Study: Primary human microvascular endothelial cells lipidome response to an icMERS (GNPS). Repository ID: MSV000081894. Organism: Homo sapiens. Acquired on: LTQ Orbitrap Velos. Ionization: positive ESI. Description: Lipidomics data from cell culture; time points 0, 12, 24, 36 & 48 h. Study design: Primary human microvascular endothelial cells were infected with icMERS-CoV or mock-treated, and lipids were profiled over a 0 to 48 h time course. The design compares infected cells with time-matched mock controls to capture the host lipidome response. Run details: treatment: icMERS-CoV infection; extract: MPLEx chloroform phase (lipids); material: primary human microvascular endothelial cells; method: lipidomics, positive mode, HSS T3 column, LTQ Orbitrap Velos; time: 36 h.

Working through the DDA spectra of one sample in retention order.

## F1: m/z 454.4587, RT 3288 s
114.0908 21 C6H12NO+
298.3094 6 C19H40NO+
336.3611 26 C23H46N+
338.3773 9 C23H48N+
352.3922 18 C24H50N+
354.3720 12 C23H48NO+
380.4222 10 C26H54N+
394.4027 100 C26H52NO+
398.3969 10 C25H52NO2+
424.4503 18 C28H58NO+
436.4512 12 C29H58NO+
454.4573 40 C29H60NO2+ precursor
Annotation: Ion formula C29H60NO2+; adduct and structure open. Estimated probability 0.99.

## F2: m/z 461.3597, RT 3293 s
97.1003 4 C7H13+
109.1005 6 C8H13+
123.1161 7 C9H15+
149.0227 100 C8H5O3+
149.0591 24 C9H9O2+
Annotation: Ion formula C29H49O4+; adduct and structure open. Class: Benzene and substituted derivatives. Estimated probability 0.98.

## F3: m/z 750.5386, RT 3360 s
91.0536 10 C7H7+
93.0692 9 C7H9+
95.0848 11 C7H11+
105.0692 9 C8H9+
107.0849 8 C8H11+
119.0849 14 C9H11+
121.1006 10 C9H13+
129.0541 7 C6H9O3+
131.0850 9 C10H11+
133.1006 11 C10H13+
184.0728 10 C5H15NO4P+
203.1786 14 C15H23+
266.2833 11 C18H36N+
292.2987 14 C20H38N+
361.2722 68 C23H37O3+
364.2595 20 C18H39NO4P+
387.2876 100 C25H39O3+
390.2749 26 C20H41NO4P+
Annotation: Ion formula C43H77NO7P+; adduct and structure open. Class: Glycerophospholipids. Estimated probability 1.00.

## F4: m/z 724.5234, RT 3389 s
93.0692 8 C7H9+
95.0848 9 C7H11+
105.0693 8 C8H9+
107.0850 8 C8H11+
117.0694 5 C9H9+
119.0850 14 C9H11+
121.1006 9 C9H13+
129.0541 11 C6H9O3+
131.0849 8 C10H11+
133.1007 12 C10H13+
147.1164 5 C11H15+
157.1006 6 C12H13+
171.1162 5 C13H15+
203.1787 21 C15H23+
266.2833 22 C18H36N+
269.2252 9 C20H29+
361.2722 100 C23H37O3+
364.2595 39 C18H39NO4P+
Annotation: Ion formula C41H75NO7P+; adduct and structure open. Estimated probability 1.00.

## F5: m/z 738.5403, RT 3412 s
91.0536 15 C7H7+
93.0692 13 C7H9+
95.0849 16 C7H11+
105.0693 14 C8H9+
107.0849 11 C8H11+
109.1007 8 C8H13+
119.0850 23 C9H11+
121.1007 13 C9H13+
129.0541 18 C6H9O3+
131.0850 10 C10H11+
133.1007 16 C10H13+
147.1162 9 C11H15+
184.0726 11 C5H15NO4P+
203.1787 24 C15H23+
280.2987 36 C19H38N+
361.2722 100 C23H37O3+
378.2754 44
389.3037 20 C25H41O3+
Annotation: Ion formula C42H77NO7P+; adduct and structure open. Class: Glycerophospholipids. Estimated probability 1.00.

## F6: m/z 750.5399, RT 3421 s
184.0725 100 C5H15NO4P+
185.0760 22
186.0768 8
361.2718 7 C23H37O3+
364.2594 5 C18H39NO4P+
387.2875 25 C25H39O3+
Annotation: Ion formula C43H77NO7P+; adduct and structure open. Class: Glycerophospholipids. Estimated probability 0.95.

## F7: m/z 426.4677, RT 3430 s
114.1271 2 C7H16N+
170.1895 5 C11H24N+
296.3299 5 C20H42N+
338.3765 15 C23H48N+
352.3912 2 C24H50N+
356.3872 38 C23H50NO+
366.4077 2 C25H52N+
408.4543 4 C28H58N+
426.4639 100 C28H60NO+ precursor
Annotation: Ion formula C28H60NO+; adduct and structure open. Estimated probability 0.98.

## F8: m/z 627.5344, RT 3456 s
91.0536 25 C7H7+
93.0692 15 C7H9+
95.0849 41 C7H11+
97.1005 13 C7H13+
105.0693 22 C8H9+
107.0849 10 C8H11+
109.1006 25 C8H13+
117.0694 10 C9H9+
119.0850 30 C9H11+
121.1006 12 C9H13+
123.1163 13 C9H15+
131.0849 11 C10H11+
133.1006 22 C10H13+
147.1163 10 C11H15+
203.1788 24 C15H23+
341.3036 100 C21H41O3+
395.3136 11 C24H43O4+
627.5317 25 C41H71O4+ precursor
Annotation: C41H71O4+; most likely C41H72O5 as [M+H-H2O]+. No structure assigned. Class: Glycerolipids. Estimated probability 0.95.

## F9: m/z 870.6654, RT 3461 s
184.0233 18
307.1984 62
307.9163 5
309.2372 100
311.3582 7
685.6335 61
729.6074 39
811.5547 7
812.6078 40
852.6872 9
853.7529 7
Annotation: Unknown.

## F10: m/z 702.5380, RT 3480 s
95.0849 5 C7H11+
257.2469 4 C16H33O2+
266.2833 6 C18H36N+
292.2989 6 C20H38N+
313.2726 100 C19H37O3+
339.2879 94 C21H39O3+
364.2596 15 C18H39NO4P+
390.2752 17 C20H41NO4P+
Annotation: Ion formula C39H77NO7P+; adduct and structure open. Class: Glycerophospholipids. Estimated probability 0.99.

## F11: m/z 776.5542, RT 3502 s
91.0536 7 C7H7+
93.0693 7 C7H9+
95.0849 4 C7H11+
105.0693 6 C8H9+
107.0850 4 C8H11+
119.0850 7 C9H11+
121.1006 4 C9H13+
131.0851 7 C10H11+
133.1007 5 C10H13+
145.1006 5 C11H13+
184.0727 14 C5H15NO4P+
294.3143 15 C20H40N+
385.2725 100 C25H37O3+
392.2909 24
Annotation: Ion formula C45H79NO7P+; adduct and structure open. Class: Glycerophospholipids. Estimated probability 1.00.

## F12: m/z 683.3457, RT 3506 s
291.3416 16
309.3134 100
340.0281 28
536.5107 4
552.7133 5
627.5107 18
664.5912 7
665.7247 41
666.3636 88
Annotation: No confident match or formula.

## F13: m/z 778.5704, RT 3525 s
91.0536 8 C7H7+
93.0693 11 C7H9+
95.0849 13 C7H11+
105.0693 8 C8H9+
107.0850 8 C8H11+
119.0851 11 C9H11+
121.1007 11 C9H13+
131.0852 8 C10H11+
133.1007 10 C10H13+
135.1165 8 C10H15+
292.2992 7 C20H38N+
294.3142 11 C20H40N+
361.2724 18 C23H37O3+
387.2879 100 C25H39O3+
389.3038 79 C25H41O3+
390.2754 17
392.2907 21 C20H43NO4P+
415.3193 10 C27H43O3+
Annotation: Ion formula C45H81NO7P+; adduct and structure open. Estimated probability 1.00.

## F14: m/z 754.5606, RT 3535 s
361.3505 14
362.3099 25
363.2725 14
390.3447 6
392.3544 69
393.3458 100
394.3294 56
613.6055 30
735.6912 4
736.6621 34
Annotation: No annotation.

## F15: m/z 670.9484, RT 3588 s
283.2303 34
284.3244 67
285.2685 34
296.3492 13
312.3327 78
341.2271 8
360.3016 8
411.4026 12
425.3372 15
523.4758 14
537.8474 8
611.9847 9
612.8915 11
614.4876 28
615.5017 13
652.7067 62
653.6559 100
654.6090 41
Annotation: No annotation.

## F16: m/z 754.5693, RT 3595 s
93.0692 5 C7H9+
95.0849 9 C7H11+
107.0850 4 C8H11+
109.1007 6 C8H13+
121.1006 5 C9H13+
266.2834 14 C18H36N+
363.2884 23 C23H39O3+
364.2597 18 C18H39NO4P+
391.3194 100 C25H43O3+
392.2907 4 C20H43NO4P+
Annotation: Ion formula C43H81NO7P+; adduct and structure open. Class: Glycerophospholipids. Estimated probability 1.00.

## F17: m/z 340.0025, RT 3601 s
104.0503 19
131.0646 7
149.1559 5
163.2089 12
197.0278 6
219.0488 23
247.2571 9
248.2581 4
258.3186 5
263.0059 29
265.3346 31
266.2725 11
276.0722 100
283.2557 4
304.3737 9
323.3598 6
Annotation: No confident match or formula.

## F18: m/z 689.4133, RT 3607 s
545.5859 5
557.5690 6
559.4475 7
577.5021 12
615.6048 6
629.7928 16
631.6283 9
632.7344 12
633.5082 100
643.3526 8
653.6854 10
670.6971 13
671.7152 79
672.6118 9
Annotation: No confident match or formula.

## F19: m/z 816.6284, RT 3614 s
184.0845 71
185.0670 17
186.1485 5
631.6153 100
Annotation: Unassigned.

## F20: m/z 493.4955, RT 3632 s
95.0848 75 C7H11+
97.1005 71 C7H13+
99.0797 23 C6H11O+
107.0853 20 C8H11+
109.1006 100 C8H13+
111.1162 62 C8H15+
121.1006 37 C9H13+
125.0957 22 C8H13O+
125.1321 31 C9H17+
135.1161 26 C10H15+
137.1318 40 C10H17+
139.1114 25 C9H15O+
149.1318 39 C11H17+
151.1475 27 C11H19+
153.1264 23 C10H17O+
163.1474 23 C12H19+
177.1634 20 C13H21+
475.4825 20 C33H63O+
Annotation: The ion is best explained as C33H65O2+.

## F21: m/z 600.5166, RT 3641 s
383.3139 100 C23H43O4+
411.3779 14
439.3726 83
582.6070 5
Annotation: triacylglycerol; TG 32:0; C35H66O6; [M+NH4]+.

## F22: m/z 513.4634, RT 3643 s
173.0954 29 C12H13O+
201.1266 100 C14H17O+
219.1373 7 C14H19O2+
513.4647 79 C35H61O2+ precursor
Annotation: Level 4: C35H60O2 | [M+H]+.

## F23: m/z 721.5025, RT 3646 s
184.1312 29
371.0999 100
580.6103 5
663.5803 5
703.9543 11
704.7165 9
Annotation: No annotation.

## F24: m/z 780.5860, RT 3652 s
95.0848 4 C7H11+
121.1005 5 C9H13+
294.3140 10 C20H40N+
389.3033 100 C25H41O3+
391.3189 5 C25H43O3+
392.2903 18 C20H43NO4P+
Annotation: Ion formula C45H83NO7P+; adduct and structure open. Estimated probability 1.00.

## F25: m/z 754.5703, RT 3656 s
93.0693 9 C7H9+
95.0849 9 C7H11+
107.0850 9 C8H11+
109.1006 6 C8H13+
121.1006 11 C9H13+
129.0542 9 C6H9O3+
131.0850 5 C10H11+
135.1164 8 C10H15+
145.1007 4 C11H13+
159.1163 6 C12H15+
173.1319 4 C13H17+
205.1944 14 C15H25+
271.2409 18 C20H31+
294.3143 19 C20H40N+
363.2882 100 C23H39O3+
391.3194 15 C25H43O3+
392.2909 35
Annotation: Ion formula C43H81NO7P+; adduct and structure open. Estimated probability 1.00.

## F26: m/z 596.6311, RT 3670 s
268.2990 3 C18H38N+
296.3301 7 C20H42N+
297.3341 1
300.3248 1 C19H42NO+
312.3249 3 C20H42NO+
324.3614 4 C22H46N+
340.3562 6 C22H46NO+
342.3351 1 C21H44NO2+
343.3390 1
368.3874 4 C24H50NO+
560.6111 2 C39H78N+
577.6080 1
578.6215 14 C39H80NO+
596.6312 100 C39H82NO2+ precursor
Annotation: C39H82NO2+; most likely C39H81NO2 as [M+H]+. No structure assigned. Estimated probability 0.84.

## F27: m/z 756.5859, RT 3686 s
93.0692 8 C7H9+
95.0849 30 C7H11+
97.1005 17 C7H13+
107.0850 8 C8H11+
109.1006 21 C8H13+
111.1163 8 C8H15+
121.1006 16 C9H13+
123.1163 11 C9H15+
135.1163 15 C10H15+
149.1319 10 C11H17+
266.2834 15 C18H36N+
292.2989 30 C20H38N+
320.3298 7 C22H42N+
339.2880 28 C21H39O3+
367.3192 100 C23H43O3+
390.2752 18
393.3344 30 C25H45O3+
700.5397 8
Annotation: Ion formula C43H83NO7P+; adduct and structure open. Class: Glycerophospholipids. Estimated probability 0.98.

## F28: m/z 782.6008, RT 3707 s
93.0693 5 C7H9+
95.0850 12 C7H11+
109.1007 8 C8H13+
119.0852 6 C9H11+
121.1008 7 C9H13+
184.0728 44 C5H15NO4P+
292.2990 9 C20H38N+
307.2985 16 C21H39O+
323.3495 5
339.2882 10 C21H39O3+
361.2722 10 C23H37O3+
362.2763 15
363.2791 10
390.2757 17
391.3144 6
393.3349 100 C25H45O3+
421.3262 6
641.5851 11 C43H77O3+
Annotation: Ion formula C45H85NO7P+; adduct and structure open. Class: Glycerophospholipids. Estimated probability 0.99.

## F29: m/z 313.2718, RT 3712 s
95.0848 8 C7H11+
97.1005 3 C7H13+
103.0748 1 C5H11O2+
109.1005 6 C8H13+
111.1162 1 C8H15+
123.1162 3 C9H15+
137.1319 2 C10H17+
151.1473 1 C11H19+
221.2250 1 C16H29+
239.2359 4 C16H31O+
257.2466 12 C16H33O2+
313.2725 100 C19H37O3+ precursor
Annotation: Ion formula C19H37O3+; adduct and structure open. Class: Glycerolipids. Estimated probability 1.00.
